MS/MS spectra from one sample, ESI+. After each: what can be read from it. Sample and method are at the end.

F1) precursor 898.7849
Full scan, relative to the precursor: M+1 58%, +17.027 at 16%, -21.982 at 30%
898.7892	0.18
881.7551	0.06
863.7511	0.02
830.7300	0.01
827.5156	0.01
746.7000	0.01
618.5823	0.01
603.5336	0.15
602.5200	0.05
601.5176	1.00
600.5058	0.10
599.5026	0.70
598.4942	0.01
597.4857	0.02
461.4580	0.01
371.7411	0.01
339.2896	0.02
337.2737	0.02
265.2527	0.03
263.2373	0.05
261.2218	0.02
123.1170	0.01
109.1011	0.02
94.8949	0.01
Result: triacylglycerol; TG 54:5; C57H100O6; [M+NH4]+. Sum composition; the individual chains are not resolved. Retention time: 732 s. Energy setting: 23.
Peak assignments: m/z 263.2373 C18H31O+; m/z 599.5026 C39H67O4+; m/z 601.5176 C39H69O4+; m/z 603.5336 C39H71O4+; m/z 898.7892 C57H104NO6+ (precursor)

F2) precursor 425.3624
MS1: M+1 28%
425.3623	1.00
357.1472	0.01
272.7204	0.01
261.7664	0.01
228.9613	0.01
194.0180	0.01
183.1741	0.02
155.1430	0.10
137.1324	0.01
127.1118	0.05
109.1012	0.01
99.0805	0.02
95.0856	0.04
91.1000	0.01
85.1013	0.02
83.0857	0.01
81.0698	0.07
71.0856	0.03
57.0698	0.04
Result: The ion is C26H49O4+. Retention time: 733 s. Energy setting: 23.
Peak assignments: m/z 57.0698 C4H9+; m/z 71.0856 C5H11+; m/z 81.0698 C6H9+; m/z 83.0857 C6H11+; m/z 85.1013 C6H13+; m/z 95.0856 C7H11+; m/z 99.0805 C6H11O+; m/z 109.1012 C8H13+; m/z 127.1118 C8H15O+; m/z 137.1324 C10H17+; m/z 155.1430 C10H19O+; m/z 183.1741 C12H23O+; m/z 425.3623 C26H49O4+ (precursor)

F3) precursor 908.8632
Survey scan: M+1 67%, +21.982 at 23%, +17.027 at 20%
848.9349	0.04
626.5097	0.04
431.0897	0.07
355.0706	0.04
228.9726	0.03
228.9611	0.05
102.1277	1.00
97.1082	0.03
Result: The ion is C57H114NO6+. Retention time: 732 s. Energy setting: 23.

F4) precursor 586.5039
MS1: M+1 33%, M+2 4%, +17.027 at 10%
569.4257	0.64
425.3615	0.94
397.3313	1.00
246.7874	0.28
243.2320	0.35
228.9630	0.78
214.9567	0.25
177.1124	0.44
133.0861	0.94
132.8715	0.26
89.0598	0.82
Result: Tentative composition C34H68NO6+. Retention time: 738 s. Energy setting: 23.
Peak assignments: m/z 243.2320 C15H31O2+; m/z 397.3313 C24H45O4+ (C10H23NO2 lost); m/z 425.3615 C26H49O4+ (C8H19NO2 lost)

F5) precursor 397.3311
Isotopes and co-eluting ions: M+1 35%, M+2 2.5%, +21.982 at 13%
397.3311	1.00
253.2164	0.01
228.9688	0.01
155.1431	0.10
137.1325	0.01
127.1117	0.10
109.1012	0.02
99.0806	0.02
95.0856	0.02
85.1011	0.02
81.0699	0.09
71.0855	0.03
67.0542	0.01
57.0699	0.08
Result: The ion is C24H45O4+. Likely class: Fatty Acyls. May be an in-source fragment. Retention time: 731 s. Energy setting: 23.
Peak assignments: m/z 57.0699 C4H9+; m/z 67.0542 C5H7+; m/z 71.0855 C5H11+; m/z 81.0699 C6H9+; m/z 85.1011 C6H13+; m/z 95.0856 C7H11+; m/z 99.0806 C6H11O+; m/z 109.1012 C8H13+; m/z 127.1117 C8H15O+; m/z 137.1325 C10H17+; m/z 155.1431 C10H19O+; m/z 253.2164 C16H29O2+ (C8H16O2 lost); m/z 397.3311 C24H45O4+ (precursor)

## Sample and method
Organism or sample type: Homo sapiens
MS platform: Thermo Orbitrap Exploris 240
Run details: strain: HFF-hTERT fibroblasts; material: cultured fibroblast cells; treatment: mock infection; time: 24 hours post infection; chromatography: Reversed phase; Phenomenex Kinetex C18 (100 x 2.1mm,2.6um)
Study: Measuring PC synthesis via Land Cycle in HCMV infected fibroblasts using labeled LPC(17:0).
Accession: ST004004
